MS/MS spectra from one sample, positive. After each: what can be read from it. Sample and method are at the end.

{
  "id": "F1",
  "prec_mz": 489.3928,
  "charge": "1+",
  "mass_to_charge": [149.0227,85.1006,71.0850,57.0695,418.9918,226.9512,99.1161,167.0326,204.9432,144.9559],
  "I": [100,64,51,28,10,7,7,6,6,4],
  "ann": ["C8H5O3+","C6H13+","C5H11+","C4H9+","","","C7H15+","C8H7O4+","",""]
}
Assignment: The ion is C31H53O4+. Likely class: Benzene and substituted derivatives. Confidence 0.99. Elutes at 13.7 min.

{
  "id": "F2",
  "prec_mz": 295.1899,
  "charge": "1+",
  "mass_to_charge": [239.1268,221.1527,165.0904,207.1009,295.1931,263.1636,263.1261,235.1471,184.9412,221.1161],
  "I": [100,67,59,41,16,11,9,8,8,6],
  "ann": ["C13H19O4+","C14H21O2+","C10H13O2+","C12H15O3+","","C16H23O3+","","","","C13H17O3+"]
}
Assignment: C17H27O4+; most likely C17H26O4 as [M+H]+. No structure assigned. Confidence 0.91. Elutes at 9.6 min.

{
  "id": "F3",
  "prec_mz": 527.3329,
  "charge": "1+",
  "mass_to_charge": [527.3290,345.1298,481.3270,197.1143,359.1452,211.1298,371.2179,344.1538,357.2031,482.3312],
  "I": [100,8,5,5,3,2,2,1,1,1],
  "ann": ["precursor","C17H22NaO6+","C29H46NaO4+","C9H18NaO3+","C18H24NaO6+","C10H20NaO3+","C21H32NaO4+","","",""]
}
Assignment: C30H48NaO6+; most likely C30H48O6 as [M+Na]+. No structure assigned. Confidence 0.97. Elutes at 11.4 min.

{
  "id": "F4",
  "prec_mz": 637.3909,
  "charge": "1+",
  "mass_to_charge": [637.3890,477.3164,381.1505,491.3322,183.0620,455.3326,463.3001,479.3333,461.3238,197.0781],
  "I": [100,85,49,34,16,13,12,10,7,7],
  "ann": ["precursor","C26H46NaO6+","C17H26NaO8+","C27H48NaO6+","C7H12NaO4+","C24H48NaO6+","C25H44NaO6+","","C28H45O5+","C8H14NaO4+"]
}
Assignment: C33H58NaO10+; most likely C33H58O10 as [M+Na]+. No structure assigned. Likely class: Glycerolipids. Confidence 0.95. Elutes at 11.5 min.
Candidates for C33H58O10 [M+Na]+, with the chance of each: CCCCCCCCCCCCCCCC(=O)OCC(COC(=O)CCCCC(=O)OC)OC(=O)CCCCC(=O)OC (18%); other (82%)

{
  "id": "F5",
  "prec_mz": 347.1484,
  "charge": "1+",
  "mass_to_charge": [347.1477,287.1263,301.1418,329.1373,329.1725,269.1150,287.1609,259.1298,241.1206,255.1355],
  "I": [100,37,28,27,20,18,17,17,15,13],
  "ann": ["precursor","C17H19O4+","C18H21O4+","C19H21O5+","","C17H17O3+","","","C16H17O2+",""]
}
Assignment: C19H23O6+; most likely C19H22O6 as [M+H]+. No structure assigned. Confidence 0.92. Elutes at 15.7 min.

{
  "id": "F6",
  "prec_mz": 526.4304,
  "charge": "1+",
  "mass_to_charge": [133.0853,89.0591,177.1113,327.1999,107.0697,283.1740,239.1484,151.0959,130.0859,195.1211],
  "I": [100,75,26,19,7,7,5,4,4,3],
  "ann": ["","","","C14H31O8+","C4H11O3+","C12H27O7+","C10H23O6+","","",""]
}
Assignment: C27H60NO8+; most likely C27H56O8 as [M+NH4]+. No structure assigned. Likely class: Organooxygen compounds. Confidence 0.99. Elutes at 10.4 min.
Candidates for C27H56O8 [M+NH4]+, with the chance of each: CCCCCCCCCCCCCOCCOCCOCCOCCOCCOCCOCCO (19%); CCCCCCCCCCCC(C)OCCOCCOCCOCCOCCOCCOCCO (in silico) (10%); other (71%)

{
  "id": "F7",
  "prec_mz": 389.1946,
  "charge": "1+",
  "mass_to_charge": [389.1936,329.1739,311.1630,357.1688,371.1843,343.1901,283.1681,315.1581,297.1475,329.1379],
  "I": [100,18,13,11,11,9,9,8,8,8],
  "ann": ["precursor","C20H25O4+","C20H23O3+","C21H25O5+","C22H27O5+","C21H27O4+","C19H23O2+","C19H23O4+","C19H21O3+","C19H21O5+"]
}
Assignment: The ion is C22H29O6+. Confidence 1.00. Elutes at 8.1 min.

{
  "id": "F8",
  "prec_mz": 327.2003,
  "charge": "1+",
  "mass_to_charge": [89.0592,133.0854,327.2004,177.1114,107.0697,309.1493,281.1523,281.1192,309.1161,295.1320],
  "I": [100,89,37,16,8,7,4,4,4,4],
  "ann": ["C4H9O2+","C6H13O3+","precursor","C8H17O4+","C4H11O3+","","","","",""]
}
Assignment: The ion is C14H31O8+. Confidence 1.00. Elutes at 3.0 min.

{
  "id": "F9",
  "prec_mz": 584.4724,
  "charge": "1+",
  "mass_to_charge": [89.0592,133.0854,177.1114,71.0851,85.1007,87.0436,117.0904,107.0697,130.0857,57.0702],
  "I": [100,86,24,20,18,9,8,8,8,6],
  "ann": ["C4H9O2+","C6H13O3+","C8H17O4+","C5H11+","C6H13+","C4H7O2+","C6H13O2+","C4H11O3+","","C4H9+"]
}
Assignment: The ion is C30H66NO9+. Confidence 0.97. Elutes at 10.8 min.

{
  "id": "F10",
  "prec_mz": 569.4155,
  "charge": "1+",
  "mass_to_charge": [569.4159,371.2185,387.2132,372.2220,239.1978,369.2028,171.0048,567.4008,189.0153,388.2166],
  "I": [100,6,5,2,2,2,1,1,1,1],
  "ann": ["precursor","C21H32NaO4+","C21H32NaO5+","","C13H28NaO2+","C21H30NaO4+","","","C8H6NaO4+",""]
}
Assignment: C34H58NaO5+; most likely C34H58O5 as [M+Na]+. No structure assigned. Likely class: Benzene and substituted derivatives. Confidence 0.97. Elutes at 12.2 min.

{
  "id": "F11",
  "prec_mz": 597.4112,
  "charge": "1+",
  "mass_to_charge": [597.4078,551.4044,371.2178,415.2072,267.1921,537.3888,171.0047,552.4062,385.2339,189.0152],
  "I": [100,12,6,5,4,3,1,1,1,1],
  "ann": ["precursor","C34H56NaO4+","C21H32NaO4+","C22H32NaO6+","C14H28NaO3+","C33H54NaO4+","","","C22H34NaO4+","C8H6NaO4+"]
}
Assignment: C35H58NaO6+; most likely C35H58O6 as [M+Na]+. No structure assigned. Likely class: Benzene and substituted derivatives. Confidence 0.96. Elutes at 12.6 min.

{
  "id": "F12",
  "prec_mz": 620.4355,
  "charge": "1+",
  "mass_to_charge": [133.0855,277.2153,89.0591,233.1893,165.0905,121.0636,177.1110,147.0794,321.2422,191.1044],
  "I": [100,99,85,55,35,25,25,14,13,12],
  "ann": ["C6H13O3+","C18H29O2+","C4H9O2+","C16H25O+","C10H13O2+","C8H9O+","C8H17O4+","C10H11O+","C20H33O3+",""]
}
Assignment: The ion is C32H62NO10+. Confidence 1.00. Elutes at 9.5 min.

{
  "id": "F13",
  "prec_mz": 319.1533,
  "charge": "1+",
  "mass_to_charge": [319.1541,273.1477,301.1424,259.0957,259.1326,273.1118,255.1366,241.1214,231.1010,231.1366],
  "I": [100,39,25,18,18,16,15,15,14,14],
  "ann": ["precursor","C17H21O3+","C18H21O4+","C15H15O4+","C16H19O3+","C16H17O4+","C17H19O2+","C16H17O2+","C14H15O3+","C15H19O2+"]
}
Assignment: The ion is C18H23O5+. Confidence 0.98. Elutes at 15.8 min.

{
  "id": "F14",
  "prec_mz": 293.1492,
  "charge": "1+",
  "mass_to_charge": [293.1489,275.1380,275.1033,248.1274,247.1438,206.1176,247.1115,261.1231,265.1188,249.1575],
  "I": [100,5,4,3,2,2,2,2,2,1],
  "ann": ["precursor","C15H19N2O3+","","C14H18NO3+","C14H19N2O2+","C12H16NO2+","","C14H17N2O3+","",""]
}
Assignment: The ion is C15H21N2O4+. Confidence 0.98. Elutes at 2.4 min.

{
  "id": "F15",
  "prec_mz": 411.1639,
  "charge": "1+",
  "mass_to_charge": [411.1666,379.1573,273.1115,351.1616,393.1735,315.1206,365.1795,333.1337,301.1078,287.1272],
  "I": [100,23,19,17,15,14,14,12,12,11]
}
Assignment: No annotation. Elutes at 5.2 min.

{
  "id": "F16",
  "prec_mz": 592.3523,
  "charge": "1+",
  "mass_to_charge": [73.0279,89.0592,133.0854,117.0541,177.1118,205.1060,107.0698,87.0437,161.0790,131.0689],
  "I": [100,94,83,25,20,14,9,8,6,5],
  "ann": ["C3H5O2+","C4H9O2+","C6H13O3+","C5H9O3+","C8H17O4+","C9H17O5+","C4H11O3+","C4H7O2+","","C6H11O3+"]
}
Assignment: C25H54NO14+; most likely C25H50O14 as [M+NH4]+. No structure assigned. Likely class: Carboxylic acids and derivatives. Confidence 0.97. Elutes at 4.5 min.
Candidates for C25H50O14 [M+NH4]+, with the chance of each: O=COCCOCCOCCOCCOCCOCCOCCOCCOCCOCCOCCOCCO (in silico) (19%); COC(=O)COCCOCCOCCOCCOCCOCCOCCOCCOCCOCCOCCO (5%); O=C(O)CCOCCOCCOCCOCCOCCOCCOCCOCCOCCOCCOCCO (4%); other (72%)

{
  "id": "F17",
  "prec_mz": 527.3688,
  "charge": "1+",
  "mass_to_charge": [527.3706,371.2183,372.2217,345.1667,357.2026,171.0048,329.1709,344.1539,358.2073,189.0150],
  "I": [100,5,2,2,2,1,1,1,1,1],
  "ann": ["precursor","C21H32NaO4+","","C18H26NaO5+","C20H30NaO4+","","C18H26NaO4+","","","C8H6NaO4+"]
}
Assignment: C31H52NaO5+; most likely C31H52O5 as [M+Na]+. No structure assigned. Confidence 0.98. Elutes at 11.6 min.

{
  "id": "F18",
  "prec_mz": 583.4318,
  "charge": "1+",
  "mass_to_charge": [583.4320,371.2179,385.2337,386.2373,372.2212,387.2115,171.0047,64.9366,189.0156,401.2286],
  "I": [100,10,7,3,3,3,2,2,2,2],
  "ann": ["precursor","C21H32NaO4+","C22H34NaO4+","","","C21H32NaO5+","","","C8H6NaO4+","C22H34NaO5+"]
}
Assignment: C35H60NaO5+; most likely C35H60O5 as [M+Na]+. No structure assigned. Confidence 0.90. Elutes at 12.6 min.

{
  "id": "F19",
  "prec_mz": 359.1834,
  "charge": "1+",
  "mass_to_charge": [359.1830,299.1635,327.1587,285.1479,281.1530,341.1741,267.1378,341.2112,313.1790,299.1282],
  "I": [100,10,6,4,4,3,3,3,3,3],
  "ann": ["precursor","C19H23O3+","C20H23O4+","C18H21O3+","C19H21O2+","C21H25O4+","C18H19O2+","","C20H25O3+",""]
}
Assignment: The ion is C21H27O5+. Confidence 1.00. Elutes at 8.9 min.

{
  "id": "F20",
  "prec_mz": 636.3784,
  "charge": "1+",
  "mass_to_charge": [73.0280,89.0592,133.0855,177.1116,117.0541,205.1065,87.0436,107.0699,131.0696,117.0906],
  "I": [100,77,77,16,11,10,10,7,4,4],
  "ann": ["C3H5O2+","C4H9O2+","C6H13O3+","C8H17O4+","C5H9O3+","C9H17O5+","C4H7O2+","C4H11O3+","C6H11O3+","C6H13O2+"]
}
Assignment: C27H58NO15+; most likely C27H54O15 as [M+NH4]+. No structure assigned. Likely class: Carboxylic acids and derivatives. Confidence 0.98. Elutes at 4.6 min.
Candidates for C27H54O15 [M+NH4]+, with the chance of each: O=C(O)CCOCCOCCOCCOCCOCCOCCOCCOCCOCCOCCOCCOCCO (16%); O=COCCOCCOCCOCCOCCOCCOCCOCCOCCOCCOCCOCCOCCO (in silico) (11%); COC(=O)COCCOCCOCCOCCOCCOCCOCCOCCOCCOCCOCCOCCO (7%); other (66%)

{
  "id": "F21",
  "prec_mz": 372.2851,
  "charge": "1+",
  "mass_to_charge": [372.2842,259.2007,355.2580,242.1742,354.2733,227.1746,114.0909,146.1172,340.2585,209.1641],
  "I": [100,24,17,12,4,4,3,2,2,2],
  "ann": ["precursor","C13H27N2O3+","C19H35N2O4+","C13H24NO3+","C19H36N3O3+","C12H23N2O2+","C6H12NO+","C7H16NO2+","C18H34N3O3+","C12H21N2O+"]
}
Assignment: C19H38N3O4+; most likely C19H37N3O4 as [M+H]+. No structure assigned. Confidence 0.99. Elutes at 3.7 min.
Candidates for C19H37N3O4 [M+H]+, with the chance of each: COC(=O)CCCCCNC(=O)CCCCCNC(=O)CCCCCN (in silico) (21%); other (79%)

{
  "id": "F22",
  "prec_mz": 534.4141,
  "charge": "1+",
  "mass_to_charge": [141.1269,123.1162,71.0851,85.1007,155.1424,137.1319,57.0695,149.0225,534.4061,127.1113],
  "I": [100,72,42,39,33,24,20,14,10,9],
  "ann": ["C9H17O+","C9H15+","C5H11+","C6H13+","C10H19O+","C10H17+","C4H9+","C8H5O3+","","C8H15O+"]
}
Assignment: Best ion formula, uncertain: C32H56NO5+. Confidence 0.65. Elutes at 11.3 min.

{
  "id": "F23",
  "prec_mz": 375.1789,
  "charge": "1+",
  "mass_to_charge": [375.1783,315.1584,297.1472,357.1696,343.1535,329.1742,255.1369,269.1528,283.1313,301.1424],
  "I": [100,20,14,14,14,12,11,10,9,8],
  "ann": ["precursor","C19H23O4+","C19H21O3+","C21H25O5+","C20H23O5+","C20H25O4+","C17H19O2+","C18H21O2+","C18H19O3+","C18H21O4+"]
}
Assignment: The ion is C21H27O6+. Confidence 0.99. Elutes at 7.4 min.

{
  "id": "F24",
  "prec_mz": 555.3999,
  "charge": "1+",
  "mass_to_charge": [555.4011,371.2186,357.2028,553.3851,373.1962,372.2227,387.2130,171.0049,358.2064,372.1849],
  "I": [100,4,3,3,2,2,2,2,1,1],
  "ann": ["precursor","C21H32NaO4+","C20H30NaO4+","","C20H30NaO5+","","C21H32NaO5+","","",""]
}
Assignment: C33H56NaO5+; most likely C33H56O5 as [M+Na]+. No structure assigned. Likely class: Benzene and substituted derivatives. Confidence 0.95. Elutes at 11.9 min.

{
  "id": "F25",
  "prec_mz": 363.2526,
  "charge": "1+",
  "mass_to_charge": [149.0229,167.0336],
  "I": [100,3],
  "ann": ["C8H5O3+",""]
}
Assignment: C22H35O4+; most likely C22H34O4 as [M+H]+. No structure assigned. Likely class: Benzene and substituted derivatives. Confidence 0.95. Elutes at 11.1 min.
Candidates for C22H34O4 [M+H]+, with the chance of each: Diisoheptyl phthalate, CC(C)CCCCOC(=O)c1ccccc1C(=O)OCCCCC(C)C (20%); Diheptyl phthalate, CCCCCCCOC(=O)c1ccccc1C(=O)OCCCCCCC (20%); bis(2,4-dimethylpentan-3-yl) benzene-1,2-dicarboxylate, CC(C)C(OC(=O)c1ccccc1C(=O)OC(C(C)C)C(C)C)C(C)C (5%); other (55%)

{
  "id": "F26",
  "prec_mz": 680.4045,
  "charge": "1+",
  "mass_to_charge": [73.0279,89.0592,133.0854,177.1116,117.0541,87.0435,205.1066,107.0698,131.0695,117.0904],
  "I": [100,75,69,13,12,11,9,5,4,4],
  "ann": ["C3H5O2+","C4H9O2+","C6H13O3+","C8H17O4+","C5H9O3+","C4H7O2+","C9H17O5+","C4H11O3+","C6H11O3+",""]
}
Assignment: C29H62NO16+; most likely C29H58O16 as [M+NH4]+. No structure assigned. Likely class: Carboxylic acids and derivatives. Confidence 0.91. Elutes at 4.7 min.
Candidates for C29H58O16 [M+NH4]+, with the chance of each: O=COCCOCCOCCOCCOCCOCCOCCOCCOCCOCCOCCOCCOCCOCCO (in silico) (18%); O=C(O)CCOCCOCCOCCOCCOCCOCCOCCOCCOCCOCCOCCOCCOCCO (7%); COC(=O)COCCOCCOCCOCCOCCOCCOCCOCCOCCOCCOCCOCCOCCO (4%); other (71%)

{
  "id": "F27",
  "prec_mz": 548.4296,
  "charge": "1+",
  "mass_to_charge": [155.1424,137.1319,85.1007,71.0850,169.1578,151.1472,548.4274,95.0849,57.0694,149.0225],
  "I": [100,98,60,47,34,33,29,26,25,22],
  "ann": ["C10H19O+","C10H17+","C6H13+","C5H11+","C11H21O+","C11H19+","precursor","C7H11+","C4H9+","C8H5O3+"]
}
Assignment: Best ion formula, uncertain: C33H58NO5+. Confidence 0.66. Elutes at 11.5 min.

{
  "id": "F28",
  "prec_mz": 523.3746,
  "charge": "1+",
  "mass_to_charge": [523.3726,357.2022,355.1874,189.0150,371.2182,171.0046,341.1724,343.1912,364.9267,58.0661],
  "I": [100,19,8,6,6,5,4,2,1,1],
  "ann": ["precursor","C20H30NaO4+","C20H28NaO4+","C8H6NaO4+","C21H32NaO4+","","","","",""]
}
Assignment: C32H52NaO4+; most likely C32H52O4 as [M+Na]+. No structure assigned. Confidence 0.92. Elutes at 13.7 min.

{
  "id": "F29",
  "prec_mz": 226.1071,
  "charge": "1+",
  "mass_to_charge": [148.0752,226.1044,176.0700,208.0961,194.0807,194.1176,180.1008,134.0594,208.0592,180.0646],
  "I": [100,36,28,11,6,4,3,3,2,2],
  "ann": ["C9H10NO+","precursor","C10H10NO2+","C11H14NO3+","C10H12NO3+","","","","",""]
}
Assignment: C11H16NO4+; most likely C11H15NO4 as [M+H]+. No structure assigned. Confidence 0.98. Elutes at 1.1 min.

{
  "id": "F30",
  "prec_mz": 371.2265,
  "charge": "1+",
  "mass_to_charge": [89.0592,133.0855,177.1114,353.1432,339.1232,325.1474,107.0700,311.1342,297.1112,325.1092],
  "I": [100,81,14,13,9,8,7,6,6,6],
  "ann": ["C4H9O2+","C6H13O3+","C8H17O4+","","","","C4H11O3+","","",""]
}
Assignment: The ion is C16H35O9+. Another ion of the same compound would help confirm this. Confidence 0.90. Elutes at 3.2 min.

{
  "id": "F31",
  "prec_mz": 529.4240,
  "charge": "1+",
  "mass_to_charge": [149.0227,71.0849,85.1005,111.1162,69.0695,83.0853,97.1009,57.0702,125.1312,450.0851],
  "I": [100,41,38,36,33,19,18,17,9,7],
  "ann": ["C8H5O3+","C5H11+","C6H13+","C8H15+","C5H9+","C6H11+","C7H13+","C4H9+","C9H17+",""]
}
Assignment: The ion is C34H57O4+. Likely class: Benzene and substituted derivatives. Confidence 1.00. Elutes at 12.3 min.

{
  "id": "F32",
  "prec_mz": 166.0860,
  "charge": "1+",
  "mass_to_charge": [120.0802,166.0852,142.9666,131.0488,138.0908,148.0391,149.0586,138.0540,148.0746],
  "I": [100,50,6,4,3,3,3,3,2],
  "ann": ["C8H10N+ phenylalanine immonium","precursor","","","","","","",""]
}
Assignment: Best structure, with high confidence: Phenylalanine, NC(Cc1ccccc1)C(=O)O (C9H11NO2, [M+H]+). Likely class: Carboxylic acids and derivatives. Confidence 0.92. Elutes at 1.5 min.
Candidates for C9H11NO2 [M+H]+, with the chance of each: Phenylalanine, NC(Cc1ccccc1)C(=O)O (92%); other (8%)

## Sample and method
Source given for the study: environmental samples
MS platform: Q Exactive
Run details: material: deep seawater dissolved organic matter; setting: Eastern Tropical North Pacific, deep water (>500 m)
Study: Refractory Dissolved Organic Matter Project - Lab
Tags: dissolved organic matter
